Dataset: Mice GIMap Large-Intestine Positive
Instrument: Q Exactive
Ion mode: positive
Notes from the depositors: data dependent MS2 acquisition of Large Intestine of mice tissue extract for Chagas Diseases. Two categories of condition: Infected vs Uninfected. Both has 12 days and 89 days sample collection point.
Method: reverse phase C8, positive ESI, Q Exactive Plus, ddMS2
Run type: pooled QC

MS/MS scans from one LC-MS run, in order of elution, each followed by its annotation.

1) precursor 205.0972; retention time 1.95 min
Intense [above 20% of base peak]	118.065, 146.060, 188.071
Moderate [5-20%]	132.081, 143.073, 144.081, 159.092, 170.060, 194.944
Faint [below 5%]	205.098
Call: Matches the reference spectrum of Tryptophan. Formula C11H12N2O2, ion [M+H]+, structure NC(Cc1c[nH]c2ccccc12)C(=O)O. Isomers are not excluded. (Organoheterocyclic compounds / Indoles and derivatives).
Fragment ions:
  118.065 = C8H8N+ from *c1c[nH]c2ccccc12
  132.081 = C9H10N+ from *Cc1c[nH]c2ccccc12
  144.081 = C10H10N+ loss of CH3NO2
  146.060 = C9H8NO+ loss of C2H5NO
  159.092 = C10H11N2+ tryptophan immonium
  170.060 = C11H8NO+ loss of H2O + NH3
  188.071 = C11H10NO2+ loss of NH3
  205.098 = C11H13N2O2+ precursor

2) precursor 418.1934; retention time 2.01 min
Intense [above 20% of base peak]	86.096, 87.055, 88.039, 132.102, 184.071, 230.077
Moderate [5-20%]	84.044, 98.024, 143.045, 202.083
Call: Ion C16H28N5O8+, likely [M+H]+ of C16H27N5O8; structure open. Class: Polypeptides.
Possible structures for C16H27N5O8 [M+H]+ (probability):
  15% CC(C)CC(NC(=O)CNC(=O)C(CC(=O)O)NC(=O)C(N)CC(N)=O)C(=O)O (in silico)
  5% CCC(C)C(NC(=O)CNC(=O)C(CC(=O)O)NC(=O)C(N)CC(N)=O)C(=O)O (in silico)
  80% something else
Fragment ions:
  84.044 = C4H6NO+
  86.096 = C5H12N+
  87.055 = C3H7N2O+
  88.039 = C3H6NO2+
  98.024 = C4H4NO2+
  132.102 = C6H14NO2+
  143.045 = C5H7N2O3+
  184.071 = C7H10N3O3+
  202.083 = C7H12N3O4+
  230.077 = C8H12N3O5+ loss of C8H16N2O3

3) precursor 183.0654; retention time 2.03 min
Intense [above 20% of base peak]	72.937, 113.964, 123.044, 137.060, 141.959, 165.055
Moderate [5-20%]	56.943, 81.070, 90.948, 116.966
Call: Ion C9H11O4+, likely [M+H]+ of C9H10O4; structure open.
Possible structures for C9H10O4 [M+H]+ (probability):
  49% 3,5-Dihydroxyphenylpropionoic acid, O=C(O)CCc1cc(O)cc(O)c1
  4% Dictyofuran A, Cc1cc2c(o1)CC(O)C(O)C2=O
  47% something else
Fragment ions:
  81.070 = C6H9+ loss of C3H2O4
  123.044 = C7H7O2+ loss of C2H4O2
  137.060 = C8H9O2+ loss of CH2O2
  165.055 = C9H9O3+ loss of H2O

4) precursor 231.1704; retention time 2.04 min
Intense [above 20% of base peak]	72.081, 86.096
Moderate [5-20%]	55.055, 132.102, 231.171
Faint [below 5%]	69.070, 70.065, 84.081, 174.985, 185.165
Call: Ion C11H23N2O3+, likely [M+H]+ of C11H22N2O3; structure open.
Possible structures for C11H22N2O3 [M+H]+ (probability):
  8% Valylleucine, CC(C)CC(NC(=O)C(N)C(C)C)C(=O)O
  5% ValylIsoleucine, CCC(C)C(NC(=O)C(N)C(C)C)C(=O)O
  87% something else
Fragment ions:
  55.055 = C4H7+ loss of C7H16N2O3
  72.081 = C4H10N+ loss of C7H13NO3
  84.081 = C5H10N+ loss of C6H13NO3
  86.096 = C5H12N+ loss of C6H11NO3
  132.102 = C6H14NO2+ loss of C5H9NO
  231.171 = C11H23N2O3+ precursor

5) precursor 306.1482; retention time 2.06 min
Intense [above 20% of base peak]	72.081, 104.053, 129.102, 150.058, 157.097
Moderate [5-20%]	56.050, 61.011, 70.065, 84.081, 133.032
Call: Ion C12H24N3O4S+, likely [M+H]+ of C12H23N3O4S; structure open.
Possible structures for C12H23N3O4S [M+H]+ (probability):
  23% Val-Gly-Met, CSCCC(NC(=O)CNC(=O)C(N)C(C)C)C(=O)O
  10% Gly-Val-Met, CSCCC(NC(=O)C(NC(=O)CN)C(C)C)C(=O)O
  67% something else
Fragment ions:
  56.050 = C3H6N+
  61.011 = C2H5S+
  70.065 = C4H8N+
  72.081 = C4H10N+
  84.081 = C5H10N+
  104.053 = C4H10NS+
  129.102 = C6H13N2O+ loss of C6H11NO3S
  133.032 = C5H9O2S+ loss of C7H15N3O2
  150.058 = C5H12NO2S+ loss of C7H12N2O2
  157.097 = C7H13N2O2+ loss of C5H11NO2S

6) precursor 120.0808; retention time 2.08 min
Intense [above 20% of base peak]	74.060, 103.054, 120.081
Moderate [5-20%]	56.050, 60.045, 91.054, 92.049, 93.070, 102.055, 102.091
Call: Composition C8H10N+; not identified further.
Fragment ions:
  56.050 = C3H6N+ loss of C5H4
  91.054 = C7H7+ loss of CH3N
  92.049 = C6H6N+ loss of C2H4
  93.070 = C7H9+ loss of HCN
  103.054 = C8H7+ loss of NH3
  120.081 = C8H10N+ precursor

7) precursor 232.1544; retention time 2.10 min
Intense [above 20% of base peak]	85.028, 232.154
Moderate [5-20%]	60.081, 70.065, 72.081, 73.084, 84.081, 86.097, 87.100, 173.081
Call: Level 3: CAR 4:0 | C11H21NO4 | [M+H]+.
Fragment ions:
  60.081 = C3H10N+ loss of C8H12O4
  70.065 = C4H8N+ loss of C7H14O4
  72.081 = C4H10N+ loss of C7H12O4
  84.081 = C5H10N+ loss of C6H12O4
  85.028 = C4H5O2+ loss of C7H17NO2
  86.097 = C5H12N+ loss of C6H10O4
  173.081 = C8H13O4+ loss of C3H9N
  232.154 = C11H22NO4+ precursor

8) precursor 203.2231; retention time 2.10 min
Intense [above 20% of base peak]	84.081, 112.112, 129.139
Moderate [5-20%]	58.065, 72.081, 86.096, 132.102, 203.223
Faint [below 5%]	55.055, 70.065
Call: Putatively Spermine (C10H26N4, [M+H]+): NCCCNCCCCNCCCN A positional isomer or stereoisomer could give the same spectrum.
Fragment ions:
  58.065 = C3H8N+ loss of C7H19N3
  70.065 = C4H8N+ loss of C6H19N3
  72.081 = C4H10N+ loss of C6H17N3
  84.081 = C5H10N+ loss of C5H17N3
  129.139 = C7H17N2+ from *CCCCNCCCN
  203.223 = C10H27N4+ precursor
